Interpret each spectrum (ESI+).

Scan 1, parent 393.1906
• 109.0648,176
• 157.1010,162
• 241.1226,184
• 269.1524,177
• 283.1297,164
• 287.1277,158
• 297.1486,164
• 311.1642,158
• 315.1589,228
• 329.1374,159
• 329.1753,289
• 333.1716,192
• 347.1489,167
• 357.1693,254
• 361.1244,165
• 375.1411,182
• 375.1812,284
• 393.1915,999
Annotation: Likely formula C21H28O7 ([M+H]+, ion C21H29O7+). Retention 6.9 min.
Annotated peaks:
- m/z 393.1915 precursor
- m/z 375.1812 C21H27O6+ loss of H2O
- m/z 357.1693 C21H25O5+ loss of 2 H2O
- m/z 347.1489 C19H23O6+ loss of C2H6O
- m/z 329.1753 C20H25O4+ loss of CH2O2 + H2O
- m/z 315.1589 C19H23O4+ loss of C2H6O3
- m/z 311.1642 C20H23O3+ loss of CH6O4
- m/z 297.1486 C19H21O3+ loss of C2H8O4
- m/z 287.1277 C17H19O4+
- m/z 241.1226 C16H17O2+
- m/z 157.1010 C12H13+
- m/z 109.0648 C7H9O+

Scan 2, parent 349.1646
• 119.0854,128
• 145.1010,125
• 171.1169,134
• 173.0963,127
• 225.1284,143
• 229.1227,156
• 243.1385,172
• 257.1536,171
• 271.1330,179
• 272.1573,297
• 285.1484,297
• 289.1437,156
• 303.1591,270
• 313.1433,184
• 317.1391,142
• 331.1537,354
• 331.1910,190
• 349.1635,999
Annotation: Composition C19H25O6+; not identified further. Retention 6.9 min.
Annotated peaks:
- m/z 349.1635 precursor
- m/z 331.1537 C19H23O5+ loss of H2O
- m/z 317.1391 C18H21O5+ loss of CH4O
- m/z 313.1433 C19H21O4+ loss of 2 H2O
- m/z 303.1591 C18H23O4+ loss of CH2O2
- m/z 289.1437 C17H21O4+ loss of C2H4O2
- m/z 285.1484 C18H21O3+ loss of CH2O2 + H2O
- m/z 271.1330 C17H19O3+ loss of C2H6O3
- m/z 257.1536 C17H21O2+ loss of C2H4O4
- m/z 243.1385 C16H19O2+
- m/z 229.1227 C15H17O2+
- m/z 225.1284 C16H17O+
- m/z 173.0963 C12H13O+
- m/z 171.1169 C13H15+
- m/z 145.1010 C11H13+
- m/z 119.0854 C9H11+

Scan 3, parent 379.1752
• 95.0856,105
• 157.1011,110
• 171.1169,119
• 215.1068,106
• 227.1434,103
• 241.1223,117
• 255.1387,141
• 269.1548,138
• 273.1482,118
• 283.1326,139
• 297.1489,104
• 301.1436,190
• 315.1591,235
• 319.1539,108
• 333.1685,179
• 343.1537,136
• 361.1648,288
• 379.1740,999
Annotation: Composition C20H27O7+; not identified further. Retention 6.9 min.
Annotated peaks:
- m/z 379.1740 precursor
- m/z 361.1648 C20H25O6+ loss of H2O
- m/z 343.1537 C20H23O5+ loss of 2 H2O
- m/z 319.1539 C18H23O5+ loss of C2H4O2
- m/z 315.1591 C19H23O4+ loss of CH2O2 + H2O
- m/z 301.1436 C18H21O4+ loss of C2H6O3
- m/z 297.1489 C19H21O3+ loss of CH6O4
- m/z 283.1326 C18H19O3+ loss of C2H8O4
- m/z 273.1482 C17H21O3+
- m/z 269.1548 C18H21O2+
- m/z 255.1387 C17H19O2+
- m/z 241.1223 C16H17O2+
- m/z 227.1434 C16H19O+
- m/z 215.1068 C14H15O2+
- m/z 171.1169 C13H15+
- m/z 157.1011 C12H13+
- m/z 95.0856 C7H11+

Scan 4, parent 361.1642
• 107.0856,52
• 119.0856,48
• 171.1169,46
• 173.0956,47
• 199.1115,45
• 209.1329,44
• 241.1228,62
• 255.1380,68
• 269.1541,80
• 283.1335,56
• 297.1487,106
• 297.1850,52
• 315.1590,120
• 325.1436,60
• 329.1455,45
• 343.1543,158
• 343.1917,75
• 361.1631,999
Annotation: Composition C20H25O6+; not identified further. Retention 7.0 min.
Annotated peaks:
- m/z 361.1631 precursor
- m/z 343.1543 C20H23O5+ loss of H2O
- m/z 325.1436 C20H21O4+ loss of 2 H2O
- m/z 315.1590 C19H23O4+ loss of CH2O2
- m/z 297.1487 C19H21O3+ loss of CH2O2 + H2O
- m/z 283.1335 C18H19O3+ loss of C2H6O3
- m/z 269.1541 C18H21O2+ loss of C2H4O4
- m/z 255.1380 C17H19O2+
- m/z 241.1228 C16H17O2+
- m/z 209.1329 C16H17+
- m/z 199.1115 C14H15O+
- m/z 173.0956 C12H13O+
- m/z 171.1169 C13H15+
- m/z 119.0856 C9H11+
- m/z 107.0856 C8H11+

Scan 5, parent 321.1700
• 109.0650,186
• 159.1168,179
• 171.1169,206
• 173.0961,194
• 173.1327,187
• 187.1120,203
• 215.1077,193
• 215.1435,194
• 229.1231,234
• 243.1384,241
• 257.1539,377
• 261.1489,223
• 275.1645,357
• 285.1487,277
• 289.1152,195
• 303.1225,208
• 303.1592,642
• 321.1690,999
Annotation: Composition C18H25O5+; not identified further. Retention 7.0 min.
Annotated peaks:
- m/z 321.1690 precursor
- m/z 303.1592 C18H23O4+ loss of H2O
- m/z 285.1487 C18H21O3+ loss of 2 H2O
- m/z 275.1645 C17H23O3+ loss of CH2O2
- m/z 261.1489 C16H21O3+ loss of C2H4O2
- m/z 257.1539 C17H21O2+ loss of CH2O2 + H2O
- m/z 243.1384 C16H19O2+ loss of C2H6O3
- m/z 229.1231 C15H17O2+ loss of C3H8O3
- m/z 215.1435 C15H19O+
- m/z 215.1077 C14H15O2+
- m/z 187.1120 C13H15O+
- m/z 173.1327 C13H17+
- m/z 173.0961 C12H13O+
- m/z 171.1169 C13H15+
- m/z 159.1168 C12H15+
- m/z 109.0650 C7H9O+

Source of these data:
Source given for the study: environmental samples
Acquired on: Q Exactive
Study design: Marine dissolved organic matter was extracted from seawater at Ocean Station Papa during the EXPORTS 2018 cruise. Dark bioassay incubations were sampled at initial and stationary phases to track changes in organic matter composition and bacterioplankton. The design compares initial and final time points within incubation experiments.
Material: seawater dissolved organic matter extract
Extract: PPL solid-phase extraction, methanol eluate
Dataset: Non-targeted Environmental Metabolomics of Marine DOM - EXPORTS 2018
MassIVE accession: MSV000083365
